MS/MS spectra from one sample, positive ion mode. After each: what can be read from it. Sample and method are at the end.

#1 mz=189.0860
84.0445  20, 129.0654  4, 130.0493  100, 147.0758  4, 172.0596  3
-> Assigned ions: 172.0596 C7H10NO4+, 147.0758 C5H11N2O3+, 130.0493 C5H8NO3+, 129.0654 C5H9N2O2+, 84.0445 C4H6NO+. [M+H]+, C7H12N2O4, CC(=O)NC(CCC(N)=O)C(=O)O, Aceglutamide [level 2]. Observed at 4.7 min. Energy setting: 35.

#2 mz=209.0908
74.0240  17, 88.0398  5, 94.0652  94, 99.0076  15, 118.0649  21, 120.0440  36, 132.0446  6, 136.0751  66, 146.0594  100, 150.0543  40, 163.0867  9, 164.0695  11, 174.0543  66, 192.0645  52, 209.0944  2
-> Fragment formulas: 192.0645 C10H10NO3+, 174.0543 C10H8NO2+, 150.0543 C8H8NO2+, 146.0594 C9H8NO+, 136.0751 C8H10NO+, 94.0652 C6H8N+. Neutral formula C10H12N2O3 ([M+H]+); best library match Kynurenine, SMILES Nc1ccccc1C(=O)CC(N)C(=O)O. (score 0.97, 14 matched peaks). Observed at 4.8 min. Energy setting: 35.

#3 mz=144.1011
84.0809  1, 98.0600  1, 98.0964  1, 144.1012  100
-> Fragment formulas: 98.0964 C6H12N+, 98.0600 C5H8NO+, 84.0809 C5H10N+. Composition C7H14NO2+; not identified further. Observed at 4.8 min. Energy setting: 35.

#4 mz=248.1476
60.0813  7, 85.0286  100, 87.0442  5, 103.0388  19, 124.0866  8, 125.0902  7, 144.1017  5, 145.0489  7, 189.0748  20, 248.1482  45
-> Neutral losses: C3H9N (trimethylamine) to 189.0748. Marker ions: 85.0286 acylcarnitine marker, 60.0813 protonated trimethylamine. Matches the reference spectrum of CAR 4:0;O: C11H21NO5, ion [M+H]+. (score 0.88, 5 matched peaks). Observed at 4.9 min. Energy setting: 35.

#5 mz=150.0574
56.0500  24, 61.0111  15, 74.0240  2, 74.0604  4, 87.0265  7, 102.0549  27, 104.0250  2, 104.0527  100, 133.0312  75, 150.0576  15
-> Neutral losses: H3N (ammonia) to 133.0312, CH2O2 (formic acid (or H2O + CO)) to 104.0527, CH4S (methanethiol) to 102.0549. Neutral formula C5H11NO2S ([M+H]+); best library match Methionine, SMILES CSCCC(N)C(=O)O. Observed at 5.0 min. Energy setting: 35.

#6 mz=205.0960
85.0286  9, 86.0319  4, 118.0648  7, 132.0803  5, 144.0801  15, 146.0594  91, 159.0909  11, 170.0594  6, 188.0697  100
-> Assigned ions: 188.0697 C11H10NO2+, 146.0594 C9H8NO+, 144.0801 C10H10N+. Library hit: Tryptophan; C11H12N2O2; [M+H]+; NC(Cc1c[nH]c2ccccc12)C(=O)O. The spectrum does not separate it from O=C(O)CNCc1c[nH]c2ccccc12. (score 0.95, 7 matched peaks). Observed at 5.0 min. Energy setting: 35.

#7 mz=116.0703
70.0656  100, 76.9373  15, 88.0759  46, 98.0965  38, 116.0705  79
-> Peaks explained: 88.0759 C4H10NO+, 70.0656 C4H8N+. Composition C5H10NO2+; not identified further. Observed at 5.1 min. Energy setting: 35.
Structure candidates for C5H9NO2 [M+H]+, most likely first: Proline, O=C(O)C1CCCN1 0.22; none of these 0.78

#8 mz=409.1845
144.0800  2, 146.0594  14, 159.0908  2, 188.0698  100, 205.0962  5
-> Composition C22H25N4O4+; not identified further. Observed at 5.1 min. Energy setting: 35.
Structure candidates for C11H12N2O2 [2M+H]+, most likely first: Tryptophan, NC(Cc1c[nH]c2ccccc12)C(=O)O 0.30; none of these 0.70

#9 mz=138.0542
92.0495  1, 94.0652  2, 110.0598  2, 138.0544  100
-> Composition C7H8NO2+; not identified further. Observed at 5.2 min. Energy setting: 35.

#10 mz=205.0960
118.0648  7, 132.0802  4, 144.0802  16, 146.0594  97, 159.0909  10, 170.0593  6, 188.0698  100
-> Neutral losses: H3N (ammonia) to 188.0698. Putatively Tryptophan (C11H12N2O2, [M+H]+): NC(Cc1c[nH]c2ccccc12)C(=O)O Ambiguous: O=C(O)CNCc1c[nH]c2ccccc12 fits too. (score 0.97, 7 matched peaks). Observed at 5.3 min. Energy setting: 35.

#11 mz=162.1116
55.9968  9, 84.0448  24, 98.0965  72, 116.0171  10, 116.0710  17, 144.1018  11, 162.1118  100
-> Fragments: 144.1018 C7H14NO2+, 116.0710 C5H10NO2+, 98.0965 C6H12N+, 84.0448 C4H6NO+. Composition C7H16NO3+; not identified further. Likely class: Carboxylic acids and derivatives. Observed at 5.4 min. Energy setting: 35.

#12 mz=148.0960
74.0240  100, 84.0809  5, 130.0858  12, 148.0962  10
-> Tentative: Hydroxyisoleucine (C6H13NO3, [M+H]+), CC(O)C(C)C(N)C(=O)O, or a close isomer. Observed at 5.5 min. Energy setting: 35.

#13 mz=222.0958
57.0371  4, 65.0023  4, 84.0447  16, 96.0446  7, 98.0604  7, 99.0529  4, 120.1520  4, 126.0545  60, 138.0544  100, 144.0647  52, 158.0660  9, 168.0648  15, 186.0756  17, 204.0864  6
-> Level 2: N-acetylglucosamine | C8H15NO6 | [M+H]+ | CC(O)=NC1C(O)OC(CO)C(O)C1O Alternative with the same formula: N-Acetyl-D-Mannosamine (CC(=O)NC(C=O)C(O)C(O)C(O)CO). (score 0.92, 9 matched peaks). Observed at 5.6 min. Energy setting: 35.

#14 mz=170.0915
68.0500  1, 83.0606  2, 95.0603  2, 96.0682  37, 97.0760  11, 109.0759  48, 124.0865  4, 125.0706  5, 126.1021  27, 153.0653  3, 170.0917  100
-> Neutral losses: CO2 (carbon dioxide) to 126.1021. [M+H]+ of 3-methylhistidine (C7H11N3O2); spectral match. Cn1cncc1CC(N)C(=O)O Could also be 1-Methyl-L-histidine (Cn1cnc(CC(N)C(=O)O)c1). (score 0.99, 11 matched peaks). Observed at 5.6 min. Energy setting: 35.

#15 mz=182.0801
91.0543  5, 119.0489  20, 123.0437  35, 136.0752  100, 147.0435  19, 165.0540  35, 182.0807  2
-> [M+H]+, C9H11NO3, NC(Cc1ccc(O)cc1)C(=O)O, Tyrosine [level 2]. Observed at 5.7 min. Energy setting: 35.

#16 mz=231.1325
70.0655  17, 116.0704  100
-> Composition C10H19N2O4+; not identified further. Observed at 5.8 min. Energy setting: 35.

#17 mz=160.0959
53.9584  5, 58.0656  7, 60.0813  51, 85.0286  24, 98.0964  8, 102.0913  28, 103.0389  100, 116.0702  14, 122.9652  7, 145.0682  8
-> Composition C7H14NO3+; not identified further. Observed at 5.9 min. Energy setting: 35.
Structure candidates, most likely first: C[N+](C)(C)CC(O)C(=O)C=O as [M]+ (in silico) 0.22; 3-Dehydrocarnitine, C[N+](C)(C)CC(=O)CC(=O)O as [M+H]+ 0.03; none of these 0.75

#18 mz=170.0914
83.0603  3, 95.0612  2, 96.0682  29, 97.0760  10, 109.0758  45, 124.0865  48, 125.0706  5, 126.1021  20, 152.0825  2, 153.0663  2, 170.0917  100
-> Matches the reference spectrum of 3-methylhistidine. Formula C7H11N3O2, ion [M+H]+, structure Cn1cncc1CC(N)C(=O)O. Could also be 1-Methyl-L-histidine (Cn1cnc(CC(N)C(=O)O)c1). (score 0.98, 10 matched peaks). Observed at 5.9 min. Energy setting: 35.

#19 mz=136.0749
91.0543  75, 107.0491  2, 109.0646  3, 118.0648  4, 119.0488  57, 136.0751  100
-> Composition C8H10NO+; not identified further. Observed at 6.0 min. Energy setting: 35.

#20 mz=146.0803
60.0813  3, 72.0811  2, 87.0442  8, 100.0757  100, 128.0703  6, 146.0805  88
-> Ion C6H12NO3+, likely [M+H]+ of C6H11NO3; structure open. Likely class: Carboxylic acids and derivatives. Observed at 6.0 min. Energy setting: 35.
Structure candidates for C6H11NO3 [M+H]+, most likely first: CN1CC(O)CC1C(=O)O 0.30; O=C(O)C1CCC(O)CN1 0.09; none of these 0.61

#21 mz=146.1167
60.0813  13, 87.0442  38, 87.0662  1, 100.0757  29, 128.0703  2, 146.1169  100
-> Assigned ions: 100.0757 C5H10NO+, 87.0442 C4H7O2+, 60.0813 C3H10N+. Composition C7H16NO2+; not identified further. Observed at 6.2 min. Energy setting: 35.

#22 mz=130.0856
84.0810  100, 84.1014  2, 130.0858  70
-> Ion C6H12NO2+, likely [M+H]+ of C6H11NO2; structure open. Observed at 6.2 min. Energy setting: 35.

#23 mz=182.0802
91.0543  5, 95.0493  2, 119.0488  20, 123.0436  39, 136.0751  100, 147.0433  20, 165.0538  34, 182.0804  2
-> Neutral formula C9H11NO3 ([M+H]+); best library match Tyrosine, SMILES NC(Cc1ccc(O)cc1)C(=O)O. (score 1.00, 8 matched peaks). Observed at 6.2 min. Energy setting: 35.

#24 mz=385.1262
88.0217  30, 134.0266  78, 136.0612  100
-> Fragment formulas: 136.0612 C5H6N5+, 134.0266 C4H8NO2S+, 88.0217 C3H6NS+. S-adenosylhomocysteine, Nc1ncnc2c1ncn2C1OC(CSCCC(N)C(=O)O)C(O)C1O; C14H20N6O5S, [M+H]+. No standard was run. Likely class: 5'-deoxyribonucleosides. Observed at 6.2 min. Energy setting: 40.
Structure candidates for C14H20N6O5S [M+H]+, most likely first: S-adenosylhomocysteine, Nc1ncnc2c1ncn2C1OC(CSCCC(N)C(=O)O)C(O)C1O 0.91; none of these 0.09

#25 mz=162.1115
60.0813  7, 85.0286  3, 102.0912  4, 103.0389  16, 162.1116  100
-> Fragment formulas: 103.0389 C4H7O3+, 102.0912 C5H12NO+, 60.0813 C3H10N+. Composition C7H16NO3+; not identified further. Observed at 6.3 min. Energy setting: 35.

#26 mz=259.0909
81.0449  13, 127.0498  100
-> Ion C10H15N2O6+, likely [M+H]+ of C10H14N2O6; structure open. Observed at 6.4 min. Energy setting: 35.
Structure candidates for C10H14N2O6 [M+H]+, most likely first: Imidazoleacetic acid riboside, O=C(O)Cc1cn(C2OC(CO)C(O)C2O)cn1 0.45; none of these 0.55

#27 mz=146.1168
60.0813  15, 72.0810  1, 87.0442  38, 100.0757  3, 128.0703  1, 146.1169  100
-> Main product ions: 100.0757 C5H10NO+, 87.0442 C4H7O2+, 60.0813 C3H10N+. Composition C7H16NO2+; not identified further. Observed at 6.5 min. Energy setting: 35.

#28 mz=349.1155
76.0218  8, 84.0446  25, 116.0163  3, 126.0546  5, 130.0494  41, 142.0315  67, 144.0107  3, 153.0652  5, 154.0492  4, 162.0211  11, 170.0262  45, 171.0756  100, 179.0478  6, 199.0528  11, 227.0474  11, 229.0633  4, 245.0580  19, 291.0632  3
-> Fragments: 171.0756 C7H11N2O3+, 142.0315 C6H8NOS+. Ion C12H21N4O6S+, likely [M+H]+ of C12H20N4O6S; structure open. Observed at 6.6 min. Energy setting: 35.

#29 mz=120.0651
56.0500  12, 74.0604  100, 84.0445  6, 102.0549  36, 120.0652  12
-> Ion C4H10NO3+, likely [M+H]+ of C4H9NO3; structure open. Likely class: Carboxylic acids and derivatives. Observed at 6.6 min. Energy setting: 35.
Structure candidates for C4H9NO3 [M+H]+, most likely first: threonine, CC(O)C(N)C(=O)O 0.16; none of these 0.84

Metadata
Source: Mus musculus
Acquired on: Thermo Q Exactive Orbitrap
Preparation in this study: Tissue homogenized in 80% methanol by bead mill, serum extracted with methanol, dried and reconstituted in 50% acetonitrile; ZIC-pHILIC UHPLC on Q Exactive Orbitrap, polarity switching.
Study design: Atlas of mouse fetal tissue metabolism from mid to late gestation in normal and diabetic (Akita) pregnancy, using 13C-glucose infusion of dams. Fetal brain and heart and maternal serum were compared across embryonic days and maternal genotype.
Treatment: 13C-glucose infusion of dam for 3 hours
Time: embryonic day 18
Material: fetal brain
Health: normal pregnancy (euglycemic)
Genotype: wild type dam
Title: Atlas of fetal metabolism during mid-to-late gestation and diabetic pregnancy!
